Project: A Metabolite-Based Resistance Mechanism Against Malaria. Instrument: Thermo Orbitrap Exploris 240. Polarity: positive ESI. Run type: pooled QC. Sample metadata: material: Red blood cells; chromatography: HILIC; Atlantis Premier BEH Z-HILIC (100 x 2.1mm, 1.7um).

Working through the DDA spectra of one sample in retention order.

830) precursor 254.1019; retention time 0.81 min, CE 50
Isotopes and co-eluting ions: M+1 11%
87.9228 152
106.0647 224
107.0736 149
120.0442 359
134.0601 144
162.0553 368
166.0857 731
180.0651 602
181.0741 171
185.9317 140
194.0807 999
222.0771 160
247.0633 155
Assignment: Ion formula C12H16NO5+; adduct and structure open.
Assigned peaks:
m/z 106.0647 C7H8N+
m/z 107.0736 C7H9N+•
m/z 120.0442 C7H6NO+
m/z 134.0601 C8H8NO+
m/z 162.0553 C9H8NO2+ (loss of C3H8O3)
m/z 166.0857 C9H12NO2+ (loss of C3H4O3)
m/z 180.0651 C9H10NO3+ (loss of C3H6O2)
m/z 181.0741 C9H11NO3+•
m/z 194.0807 C10H12NO3+ (loss of C2H4O2)

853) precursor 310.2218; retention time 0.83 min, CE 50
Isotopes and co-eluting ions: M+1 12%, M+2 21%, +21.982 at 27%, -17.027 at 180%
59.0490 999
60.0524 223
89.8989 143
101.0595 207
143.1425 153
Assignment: Ion formula C14H32NO6+; adduct and structure open.
Assigned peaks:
m/z 59.0490 C3H7O+
m/z 101.0595 C5H9O2+
m/z 143.1425 C9H19O+

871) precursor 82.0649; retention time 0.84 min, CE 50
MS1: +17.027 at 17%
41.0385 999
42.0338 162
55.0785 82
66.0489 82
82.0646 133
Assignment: Ion formula C5H8N+; adduct and structure open. May be an in-source fragment.
Assigned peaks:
m/z 41.0385 C3H5+ (loss of C2H3N)
m/z 42.0338 C2H4N+ (loss of C3H4)
m/z 82.0646 C5H8N+ precursor

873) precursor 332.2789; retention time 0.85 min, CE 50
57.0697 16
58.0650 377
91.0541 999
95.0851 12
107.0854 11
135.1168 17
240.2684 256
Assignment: Ion formula C18H38NO4+; adduct and structure open. Class: Fatty Acyls.
Assigned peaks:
m/z 91.0541 C7H7+
m/z 240.2684 C16H34N+ (loss of C2H4O4)

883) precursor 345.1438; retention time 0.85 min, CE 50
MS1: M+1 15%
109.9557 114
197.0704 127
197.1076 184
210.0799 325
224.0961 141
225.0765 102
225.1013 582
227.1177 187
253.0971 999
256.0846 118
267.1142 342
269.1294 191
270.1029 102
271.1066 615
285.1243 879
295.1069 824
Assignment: C18H21N2O5+; most likely C18H20N2O5 as [M+H]+. No structure assigned.
Assigned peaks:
m/z 197.0704 C12H9N2O+
m/z 197.1076 C13H13N2+
m/z 225.0765 C11H13O5+
m/z 225.1013 C14H13N2O+
m/z 227.1177 C14H15N2O+
m/z 253.0971 C15H13N2O2+ (loss of C3H8O3)
m/z 256.0846 C14H12N2O3+•
m/z 271.1066 C15H15N2O3+ (loss of C3H6O2)
m/z 295.1069 C17H15N2O3+ (loss of CH6O2)

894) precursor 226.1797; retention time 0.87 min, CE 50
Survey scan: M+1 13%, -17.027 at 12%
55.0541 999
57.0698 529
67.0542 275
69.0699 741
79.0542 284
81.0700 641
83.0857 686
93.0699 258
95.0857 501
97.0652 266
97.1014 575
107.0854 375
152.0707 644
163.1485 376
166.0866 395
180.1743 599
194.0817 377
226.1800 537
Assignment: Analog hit: FA 13:1;O2 | [M+H-H2O]+ | delta -0.9840 | +HN -O. That gives C13H24NO2+. Probably O replaced by NH (such as acid to amide); the site is not known. The link is tentative.
Assigned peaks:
m/z 55.0541 C4H7+
m/z 57.0698 C4H9+
m/z 67.0542 C5H7+
m/z 69.0699 C5H9+
m/z 79.0542 C6H7+
m/z 81.0700 C6H9+
m/z 83.0857 C6H11+
m/z 93.0699 C7H9+
m/z 95.0857 C7H11+
m/z 97.0652 C6H9O+
m/z 97.1014 C7H13+
m/z 107.0854 C8H11+
m/z 163.1485 C12H19+ (loss of CH5NO2)
m/z 180.1743 C12H22N+ (loss of CH2O2)
m/z 226.1800 C13H24NO2+ precursor

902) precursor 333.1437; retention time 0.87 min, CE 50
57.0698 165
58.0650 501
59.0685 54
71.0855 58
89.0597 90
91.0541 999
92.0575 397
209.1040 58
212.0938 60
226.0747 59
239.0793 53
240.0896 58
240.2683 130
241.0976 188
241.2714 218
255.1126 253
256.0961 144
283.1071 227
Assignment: Ion formula C17H21N2O5+; adduct and structure open. Another ion of the same compound would help confirm this.
Assigned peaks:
m/z 57.0698 C4H9+
m/z 58.0650 C3H8N+
m/z 71.0855 C5H11+
m/z 91.0541 C7H7+
m/z 241.0976 C14H13N2O2+ (loss of C3H8O3)
m/z 255.1126 C15H15N2O2+ (loss of C2H6O3)
m/z 256.0961 C15H14NO3+ (loss of C2H7NO2)
m/z 283.1071 C16H15N2O3+ (loss of CH6O2)

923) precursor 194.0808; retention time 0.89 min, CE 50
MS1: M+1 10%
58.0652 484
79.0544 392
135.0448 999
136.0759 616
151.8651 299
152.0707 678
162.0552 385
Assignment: Ion formula C10H12NO3+; adduct and structure open.
Assigned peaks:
m/z 58.0652 C3H8N+
m/z 79.0544 C6H7+
m/z 135.0448 C8H7O2+ (loss of C2H5NO)
m/z 136.0759 C8H10NO+ (loss of C2H2O2)
m/z 152.0707 C8H10NO2+ (loss of C2H2O)
m/z 162.0552 C9H8NO2+ (loss of CH4O)
Possible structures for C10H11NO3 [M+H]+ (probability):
20% N-acetyl-alpha-phenylglycine, CC(=O)NC(C(=O)O)c1ccccc1
4% N-acetyldopamine quinone methide, CC(=O)NCC=C1C=CC(=O)C(O)=C1
3% N-[(E)-2-(2,5-dihydroxyphenyl)ethenyl]acetamide, CC(=O)NC=Cc1cc(O)ccc1O
73% not listed

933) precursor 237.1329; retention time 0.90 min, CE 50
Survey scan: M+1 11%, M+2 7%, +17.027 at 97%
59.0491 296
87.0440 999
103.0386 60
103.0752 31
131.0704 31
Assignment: C10H21O6+; most likely C10H20O6 as [M+H]+. No structure assigned.
Assigned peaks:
m/z 59.0491 C3H7O+
m/z 87.0440 C4H7O2+
m/z 103.0386 C4H7O3+

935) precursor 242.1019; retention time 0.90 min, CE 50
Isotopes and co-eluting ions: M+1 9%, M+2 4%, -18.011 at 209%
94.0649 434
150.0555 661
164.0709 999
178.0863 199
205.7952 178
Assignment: Ion formula C11H16NO5+; adduct and structure open.
Assigned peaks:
m/z 94.0649 C6H8N+
m/z 150.0555 C8H8NO2+ (loss of C3H8O3)
m/z 164.0709 C9H10NO2+ (loss of C2H6O3)
m/z 178.0863 C10H12NO2+ (loss of CH2O2 + H2O)

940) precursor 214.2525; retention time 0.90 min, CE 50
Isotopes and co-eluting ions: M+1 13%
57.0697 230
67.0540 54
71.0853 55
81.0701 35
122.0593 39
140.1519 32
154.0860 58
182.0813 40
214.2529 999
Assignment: Ion formula C14H32N+; adduct and structure open. Class: Organonitrogen compounds.
Assigned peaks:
m/z 57.0697 C4H9+
m/z 71.0853 C5H11+
m/z 214.2529 C14H32N+ precursor

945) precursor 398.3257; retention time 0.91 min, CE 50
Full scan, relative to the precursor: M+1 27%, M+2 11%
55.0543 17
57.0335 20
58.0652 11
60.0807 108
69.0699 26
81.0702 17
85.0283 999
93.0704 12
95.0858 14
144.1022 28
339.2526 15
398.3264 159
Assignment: Ion formula C23H44NO4+; adduct and structure open. Class: Fatty Acyls.
Assigned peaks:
m/z 60.0807 C3H10N+
m/z 85.0283 C4H5O2+
m/z 398.3264 C23H44NO4+ precursor

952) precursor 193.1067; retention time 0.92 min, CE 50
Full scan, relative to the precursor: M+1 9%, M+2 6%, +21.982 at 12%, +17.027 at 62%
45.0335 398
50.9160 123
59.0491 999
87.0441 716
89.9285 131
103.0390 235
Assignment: C8H17O5+; most likely C8H16O5 as [M+H]+. No structure assigned.
Assigned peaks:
m/z 45.0335 C2H5O+
m/z 59.0491 C3H7O+
m/z 87.0441 C4H7O2+
m/z 103.0390 C4H7O3+ (loss of C4H10O2)

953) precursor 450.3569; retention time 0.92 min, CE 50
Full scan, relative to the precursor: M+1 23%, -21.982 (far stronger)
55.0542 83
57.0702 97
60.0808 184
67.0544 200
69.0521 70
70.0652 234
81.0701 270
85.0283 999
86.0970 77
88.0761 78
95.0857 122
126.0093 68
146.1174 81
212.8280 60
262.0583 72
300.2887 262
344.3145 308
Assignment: Ion formula C27H48NO4+; adduct and structure open. Class: Fatty Acyls.
Assigned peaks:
m/z 55.0542 C4H7+
m/z 57.0702 C4H9+
m/z 60.0808 C3H10N+
m/z 67.0544 C5H7+
m/z 70.0652 C4H8N+
m/z 81.0701 C6H9+
m/z 85.0283 C4H5O2+
m/z 86.0970 C5H12N+
m/z 88.0761 C4H10NO+
m/z 95.0857 C7H11+
m/z 146.1174 C7H16NO2+
m/z 300.2887 C18H38NO2+

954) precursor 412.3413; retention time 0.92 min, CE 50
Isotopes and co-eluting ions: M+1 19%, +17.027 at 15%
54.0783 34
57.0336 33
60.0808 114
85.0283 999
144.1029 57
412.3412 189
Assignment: Ion formula C24H46NO4+; adduct and structure open. Class: Fatty Acyls.
Assigned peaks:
m/z 60.0808 C3H10N+
m/z 85.0283 C4H5O2+
m/z 412.3412 C24H46NO4+ precursor

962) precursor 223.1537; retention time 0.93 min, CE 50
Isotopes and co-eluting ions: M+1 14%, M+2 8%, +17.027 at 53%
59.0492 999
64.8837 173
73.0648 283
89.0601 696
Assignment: C10H23O5+; most likely C10H22O5 as [M+H]+. No structure assigned.
Assigned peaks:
m/z 59.0492 C3H7O+
m/z 73.0648 C4H9O+
m/z 89.0601 C4H9O2+
Possible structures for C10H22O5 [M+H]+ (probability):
30% Tetraglyme, COCCOCCOCCOCCOC
4% COCCOCCCOCCOCCO (in silico)
66% not listed

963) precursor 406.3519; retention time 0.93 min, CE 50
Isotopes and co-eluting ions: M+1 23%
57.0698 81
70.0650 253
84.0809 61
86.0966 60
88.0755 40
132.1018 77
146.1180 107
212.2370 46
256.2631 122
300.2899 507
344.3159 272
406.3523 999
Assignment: Ion formula C22H48NO5+; adduct and structure open. Class: Organonitrogen compounds.
Assigned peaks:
m/z 57.0698 C4H9+
m/z 70.0650 C4H8N+
m/z 84.0809 C5H10N+
m/z 86.0966 C5H12N+
m/z 88.0755 C4H10NO+
m/z 132.1018 C6H14NO2+
m/z 146.1180 C7H16NO2+
m/z 212.2370 C14H30N+
m/z 256.2631 C16H34NO+
m/z 300.2899 C18H38NO2+
m/z 344.3159 C20H42NO3+ (loss of C2H6O2)
m/z 406.3523 C22H48NO5+ precursor

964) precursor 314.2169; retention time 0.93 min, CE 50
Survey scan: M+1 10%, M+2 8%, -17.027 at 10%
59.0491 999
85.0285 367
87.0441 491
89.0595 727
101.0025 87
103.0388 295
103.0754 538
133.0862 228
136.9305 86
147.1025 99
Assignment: C13H32NO7+; most likely C13H28O7 as [M+NH4]+. No structure assigned. Class: Organooxygen compounds.
Assigned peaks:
m/z 59.0491 C3H7O+
m/z 85.0285 C4H5O2+
m/z 87.0441 C4H7O2+
m/z 89.0595 C4H9O2+
m/z 103.0388 C4H7O3+
m/z 103.0754 C5H11O2+
m/z 133.0862 C6H13O3+
Possible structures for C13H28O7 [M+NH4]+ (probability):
43% hexaethylene glycol monomethyl ether, COCCOCCOCCOCCOCCOCCO
5% COCCOCCOCCOCCOCC(OC)OC (in silico)
52% not listed

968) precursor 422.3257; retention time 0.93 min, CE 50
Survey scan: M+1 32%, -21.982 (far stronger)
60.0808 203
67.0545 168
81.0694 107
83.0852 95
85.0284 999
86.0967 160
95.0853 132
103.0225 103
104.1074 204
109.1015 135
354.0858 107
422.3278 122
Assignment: Ion formula C25H44NO4+; adduct and structure open. Class: Fatty Acyls.
Assigned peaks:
m/z 60.0808 C3H10N+
m/z 67.0545 C5H7+
m/z 81.0694 C6H9+
m/z 83.0852 C6H11+
m/z 85.0284 C4H5O2+
m/z 86.0967 C5H12N+
m/z 95.0853 C7H11+
m/z 104.1074 C5H14NO+
m/z 109.1015 C8H13+
m/z 422.3278 C25H44NO4+ precursor

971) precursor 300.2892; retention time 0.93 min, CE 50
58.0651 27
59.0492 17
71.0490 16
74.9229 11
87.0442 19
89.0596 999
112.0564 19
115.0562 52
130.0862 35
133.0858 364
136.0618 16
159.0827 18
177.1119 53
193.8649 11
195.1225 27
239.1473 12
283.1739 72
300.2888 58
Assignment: Ion formula C18H38NO2+; adduct and structure open.

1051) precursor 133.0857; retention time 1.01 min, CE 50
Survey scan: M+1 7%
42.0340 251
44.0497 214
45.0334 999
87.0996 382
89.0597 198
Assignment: Ion formula C6H13O3+; adduct and structure open. May be an in-source fragment.
Assigned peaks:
m/z 45.0334 C2H5O+ (loss of C4H8O2)
m/z 89.0597 C4H9O2+ (loss of C2H4O)

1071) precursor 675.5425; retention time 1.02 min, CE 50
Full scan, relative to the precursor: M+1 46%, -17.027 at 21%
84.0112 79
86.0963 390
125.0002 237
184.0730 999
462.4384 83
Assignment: Fragments are those of a sphingomyelin. Mass fits SM 32:1;O2, C37H75N2O6P, as [M+H]+.
Assigned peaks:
m/z 86.0963 C5H12N+
m/z 125.0002 C2H6O4P+
m/z 184.0730 C5H15NO4P+

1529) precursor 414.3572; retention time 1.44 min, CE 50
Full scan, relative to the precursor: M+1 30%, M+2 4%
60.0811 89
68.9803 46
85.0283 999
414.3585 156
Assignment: Ion formula C24H48NO4+; adduct and structure open. Class: Fatty Acyls.
Assigned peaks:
m/z 60.0811 C3H10N+
m/z 85.0283 C4H5O2+
m/z 414.3585 C24H48NO4+ precursor

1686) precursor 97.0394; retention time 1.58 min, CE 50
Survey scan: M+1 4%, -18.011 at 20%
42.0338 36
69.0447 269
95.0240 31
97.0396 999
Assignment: C4H5N2O+; most likely C4H4N2O as [M+H]+. No structure assigned.
Assigned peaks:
m/z 42.0338 C2H4N+ (loss of C2HNO)
m/z 69.0447 C3H5N2+ (loss of CO)
m/z 97.0396 C4H5N2O+ precursor
Possible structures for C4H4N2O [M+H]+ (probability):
49% 1H-imidazole-5-carbaldehyde, O=Cc1cnc[nH]1
51% not listed

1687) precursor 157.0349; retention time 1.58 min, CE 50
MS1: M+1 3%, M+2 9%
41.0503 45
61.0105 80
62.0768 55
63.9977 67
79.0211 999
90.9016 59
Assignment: Ion formula C4H13O2S2+; adduct and structure open.
Assigned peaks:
m/z 61.0105 C2H5S+ (loss of C2H8O2S)
m/z 79.0211 C2H7OS+ (loss of C2H6OS)

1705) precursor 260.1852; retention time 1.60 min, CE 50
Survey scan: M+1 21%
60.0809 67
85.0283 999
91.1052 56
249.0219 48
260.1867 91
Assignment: Ion formula C13H26NO4+; adduct and structure open. Class: Fatty Acyls.
Assigned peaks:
m/z 60.0809 C3H10N+
m/z 85.0283 C4H5O2+
m/z 260.1867 C13H26NO4+ precursor

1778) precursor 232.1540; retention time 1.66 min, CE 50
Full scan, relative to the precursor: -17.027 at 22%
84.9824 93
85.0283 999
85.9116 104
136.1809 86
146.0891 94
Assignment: Ion formula C11H22NO4+; adduct and structure open.
Assigned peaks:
m/z 85.0283 C4H5O2+

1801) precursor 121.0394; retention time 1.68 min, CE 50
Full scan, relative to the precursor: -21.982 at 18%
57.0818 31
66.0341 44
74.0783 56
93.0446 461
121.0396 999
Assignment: Ion formula C6H5N2O+; adduct and structure open.
Assigned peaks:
m/z 66.0341 C4H4N+ (loss of C2HNO)
m/z 93.0446 C5H5N2+ (loss of CO)
m/z 121.0396 C6H5N2O+ precursor

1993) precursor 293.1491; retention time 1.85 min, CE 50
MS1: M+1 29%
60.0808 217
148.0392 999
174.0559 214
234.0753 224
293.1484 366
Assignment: Ion formula C15H21N2O4+; adduct and structure open.
Assigned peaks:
m/z 60.0808 C3H10N+
m/z 148.0392 C8H6NO2+
m/z 234.0753 C12H12NO4+ (loss of C3H9N)
m/z 293.1484 C15H21N2O4+ precursor
